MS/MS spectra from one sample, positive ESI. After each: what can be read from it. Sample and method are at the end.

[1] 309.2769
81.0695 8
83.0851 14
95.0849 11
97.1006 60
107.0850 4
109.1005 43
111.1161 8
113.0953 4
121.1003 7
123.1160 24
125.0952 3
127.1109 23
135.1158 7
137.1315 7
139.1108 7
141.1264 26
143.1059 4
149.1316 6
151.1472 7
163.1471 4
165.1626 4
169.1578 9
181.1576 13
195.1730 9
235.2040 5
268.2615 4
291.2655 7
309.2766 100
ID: Composition C20H37O2+; not identified further. Elutes at 660 s.
Assigned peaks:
- m/z 309.2766 C20H37O2+ precursor
- m/z 291.2655 C20H35O+ (loss of H2O)
- m/z 235.2040 C16H27O+ (loss of C4H10O)
- m/z 195.1730 C13H23O+
- m/z 181.1576 C12H21O+
- m/z 169.1578 C11H21O+
- m/z 165.1626 C12H21+
- m/z 163.1471 C12H19+
- m/z 151.1472 C11H19+
- m/z 149.1316 C11H17+
- m/z 143.1059 C8H15O2+
- m/z 141.1264 C9H17O+
- m/z 139.1108 C9H15O+
- m/z 137.1315 C10H17+
- m/z 135.1158 C10H15+
- m/z 127.1109 C8H15O+
- m/z 125.0952 C8H13O+
- m/z 123.1160 C9H15+
- m/z 121.1003 C9H13+
- m/z 113.0953 C7H13O+
- m/z 111.1161 C8H15+
- m/z 109.1005 C8H13+
- m/z 107.0850 C8H11+
- m/z 97.1006 C7H13+
- m/z 95.0849 C7H11+
- m/z 83.0851 C6H11+
- m/z 81.0695 C6H9+

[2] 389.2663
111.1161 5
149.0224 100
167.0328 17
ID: Composition C24H37O4+; not identified further. Class: Benzene and substituted derivatives. Elutes at 662 s.
Assigned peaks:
- m/z 167.0328 C8H7O4+
- m/z 149.0224 C8H5O3+
- m/z 111.1161 C8H15+
Chance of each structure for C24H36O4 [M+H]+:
- 2-O-(2-cyclohexylethyl) 1-O-octyl benzene-1,2-dicarboxylate, CCCCCCCCOC(=O)c1ccccc1C(=O)OCCC1CCCCC1 (0.12)
- 2-O-(2-ethylcyclohexyl) 1-O-octyl benzene-1,2-dicarboxylate, CCCCCCCCOC(=O)c1ccccc1C(=O)OC1CCCCC1CC (0.06)
- CCCCC(CC)COC(=O)c1ccccc1C(=O)OCCC1CCCCC1 (0.06)
- not listed (0.76)

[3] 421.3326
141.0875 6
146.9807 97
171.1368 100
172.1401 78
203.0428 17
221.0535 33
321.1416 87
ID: No confident match or formula. Elutes at 664 s.

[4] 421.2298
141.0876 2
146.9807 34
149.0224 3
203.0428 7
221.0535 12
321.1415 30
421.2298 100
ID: Likely formula C18H39O7P ([M+Na]+, ion C18H39NaO7P+). Class: Organic phosphoric acids and derivatives. Elutes at 659 s.
Assigned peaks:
- m/z 421.2298 C18H39NaO7P+ precursor
- m/z 321.1415 C12H27NaO6P+
- m/z 221.0535 C6H15NaO5P+
- m/z 203.0428 C6H13NaO4P+
- m/z 146.9807 C2H5NaO4P+
- m/z 141.0876 C6H14NaO2+
Chance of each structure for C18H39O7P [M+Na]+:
- Tri(butoxyethyl)phosphate, CCCCOCCOP(=O)(OCCOCCCC)OCCOCCCC (0.17)
- not listed (0.83)

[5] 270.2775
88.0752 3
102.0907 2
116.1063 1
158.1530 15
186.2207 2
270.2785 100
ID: Composition C17H36NO+; not identified further. Elutes at 666 s.
Assigned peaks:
- m/z 270.2785 C17H36NO+ precursor
- m/z 186.2207 C12H28N+ (loss of C5H8O)
- m/z 158.1530 C9H20NO+
- m/z 116.1063 C6H14NO+
- m/z 102.0907 C5H12NO+
- m/z 88.0752 C4H10NO+
Chance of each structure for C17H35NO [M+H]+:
- N-octylnonanamide, CCCCCCCCNC(=O)CCCCCCCC (0.21)
- not listed (0.79)

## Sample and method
Source given for the study: environmental samples
Instrument: Q Exactive
Preparation in this study: PPL solid-phase extraction of seawater and aerosol samples, methanol elution, LC-MS on Q Exactive.
Run details: time: bloom 2B; extract: PPL solid-phase extraction, methanol elution
Data set: IIN - MART2018 Sea Spray Aerosol
Tags: Aerosol, DOM, Sea Spray Aerosol, Non-targted metabolomics
